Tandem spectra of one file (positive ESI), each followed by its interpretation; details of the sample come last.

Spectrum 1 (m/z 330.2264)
abundant (> 40 %): m/z 116.1068 [C6H14NO+], 330.2268 [precursor]
less abundant (10–40 %): m/z 123.1166 [C9H15+]
low abundance (≤ 10 %): m/z 81.0699 [C6H9+], 84.0808 [C5H10N+], 76.0758 [C3H10NO+], 115.0388 [C5H7O3+], 142.1225
Assignment: Ion C17H32NO5+, likely [M+H]+ of C17H31NO5; structure open. Elutes at 2.0 min.
Possible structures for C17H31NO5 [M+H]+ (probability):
- COCCN1C(C)(C)CC(OC(=O)CCCC(=O)O)CC1(C)C (in silico), p=0.09
- COCCN1C(C)(C)CC(OC(=O)CCC(=O)OC)CC1(C)C (in silico), p=0.06
- none of these, p=0.85

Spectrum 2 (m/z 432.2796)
abundant (> 40 %): m/z 89.0597 [C4H9O2+], 133.0857 [C6H13O3+]
less abundant (10–40 %): m/z 86.0964, 177.1121 [C8H17O4+], 415.2533 [C18H39O10+ loss of NH3], 110.0712
low abundance (≤ 10 %): m/z 86.0601, 199.1803, 120.0808, 87.0442 [C4H7O2+], 235.1190, 171.0763, 115.0865, 319.1699, 221.1382, 129.1021, 227.1753, 143.0817
Assignment: The ion is C18H42NO10+. Class: Organooxygen compounds. Elutes at 2.0 min.

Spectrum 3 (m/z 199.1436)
abundant (> 40 %): m/z 113.0707 [C5H9N2O+ loss of C5H10O], 199.1435 [precursor]
less abundant (10–40 %): m/z 182.1172 [C10H16NO2+ loss of NH3]
low abundance (≤ 10 %): m/z 156.1381 [C9H18NO+ loss of HNCO], 112.0754 [C6H10NO+ loss of C4H9NO], 86.0963 [C5H12N+], 153.1017, 84.0443
Assignment: The ion is C10H19N2O2+. Elutes at 2.1 min.

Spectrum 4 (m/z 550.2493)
abundant (> 40 %): m/z 136.0755 [C8H10NO+]
less abundant (10–40 %): m/z 223.1075 [C11H15N2O3+], 239.1022 [C11H15N2O4+]
low abundance (≤ 10 %): m/z 251.1021 [C12H15N2O4+], 205.0967 [C11H13N2O2+], 197.1281 [C10H17N2O2+], 86.0964 [C5H12N+], 429.2124, 312.1546 [C14H22N3O5+], 225.1230 [C11H17N2O3+], 177.1020, 119.0490
Assignment: Ion C25H36N5O9+, likely [M+H]+ of C25H35N5O9; structure open. Class: Polypeptides. Elutes at 2.1 min.
Possible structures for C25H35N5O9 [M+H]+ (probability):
- CC(C)CC(NC(=O)C1CCC(=O)N1)C(=O)NC(CO)C(=O)NC(Cc1ccc(O)cc1)C(=O)NCC(=O)O (in silico), p=0.12
- CCC(C)C(NC(=O)C1CCC(=O)N1)C(=O)NC(CO)C(=O)NC(Cc1ccc(O)cc1)C(=O)NCC(=O)O (in silico), p=0.04
- none of these, p=0.84

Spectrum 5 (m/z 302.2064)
abundant (> 40 %): m/z 86.0964 [C5H12N+], 143.1177 [C7H15N2O+]
less abundant (10–40 %): m/z 171.1125 [C8H15N2O2+], 132.1017 [C6H14NO2+], 189.1230 [C8H17N2O3+]
Assignment: Ion C14H28N3O4+, likely [M+H]+ of C14H27N3O4; structure open. Elutes at 2.1 min.
Possible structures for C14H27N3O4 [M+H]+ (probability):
- CC(C)CC(N)C(=O)NCC(=O)NC(CC(C)C)C(=O)O, p=0.13
- Leu-Gly-Ile, CCC(C)C(NC(=O)CNC(=O)C(N)CC(C)C)C(=O)O, p=0.08
- Ile-Gly-Leu, CCC(C)C(N)C(=O)NCC(=O)NC(CC(C)C)C(=O)O, p=0.07
- Ile-Gly-Ile, CCC(C)C(N)C(=O)NCC(=O)NC(C(=O)O)C(C)CC, p=0.05
- none of these, p=0.67

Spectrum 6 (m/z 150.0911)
abundant (> 40 %): m/z 105.0697 [C8H9+ loss of CH3NO]
less abundant (10–40 %): m/z 91.0541 [C7H7+ loss of C2H5NO], 150.0912 [precursor]
low abundance (≤ 10 %): m/z 133.0645 [C9H9O+ loss of NH3]
Assignment: The ion is C9H12NO+. Class: Benzene and substituted derivatives. Elutes at 2.1 min.

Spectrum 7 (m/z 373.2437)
abundant (> 40 %): m/z 157.1334 [C8H17N2O+], 86.0964 [C5H12N+], 185.1282 [C9H17N2O2+]
less abundant (10–40 %): m/z 189.1230 [C8H17N2O3+], 143.1177 [C7H15N2O+], 132.1017 [C6H14NO2+]
low abundance (≤ 10 %): m/z 242.1495 [C11H20N3O3+], 312.1907 [C15H26N3O4+ loss of C2H7NO], 171.1125 [C8H15N2O2+], 153.1021 [C8H13N2O+], 201.1048, 302.2062
Assignment: Ion C17H33N4O5+, likely [M+H]+ of C17H32N4O5; structure open. Class: Polypeptides. Elutes at 2.2 min.

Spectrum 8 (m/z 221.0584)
abundant (> 40 %): m/z 221.0585 [precursor]
less abundant (10–40 %): m/z 186.0896 [C10H10N4+•], 185.0818 [C10H9N4+ loss of HCl]
low abundance (≤ 10 %): m/z 108.0680
Assignment: Ion C10H10ClN4+, likely [M+H]+ of C10H9ClN4; structure open. Elutes at 2.3 min.
Possible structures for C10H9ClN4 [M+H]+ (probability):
- 4-N-(6-chloropyridazin-3-yl)benzene-1,4-diamine, Nc1ccc(Nc2ccc(Cl)nn2)cc1, p=0.23
- 4-N-(5-chloropyrimidin-2-yl)benzene-1,4-diamine, Nc1ccc(Nc2ncc(Cl)cn2)cc1, p=0.04
- Nc1ccc(Nc2nccc(Cl)n2)cc1 (in silico), p=0.03
- none of these, p=0.70

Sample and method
Sample origin: Homo sapiens
MS platform: Q Exactive
Preparation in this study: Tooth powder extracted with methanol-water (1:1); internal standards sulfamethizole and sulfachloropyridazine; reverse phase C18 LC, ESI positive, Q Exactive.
Material: tooth powder
Clinical group: no disease reported
Method: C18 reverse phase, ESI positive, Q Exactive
Extract: methanol-water (1:1)
Dataset: phase2 1000 teeth
Repository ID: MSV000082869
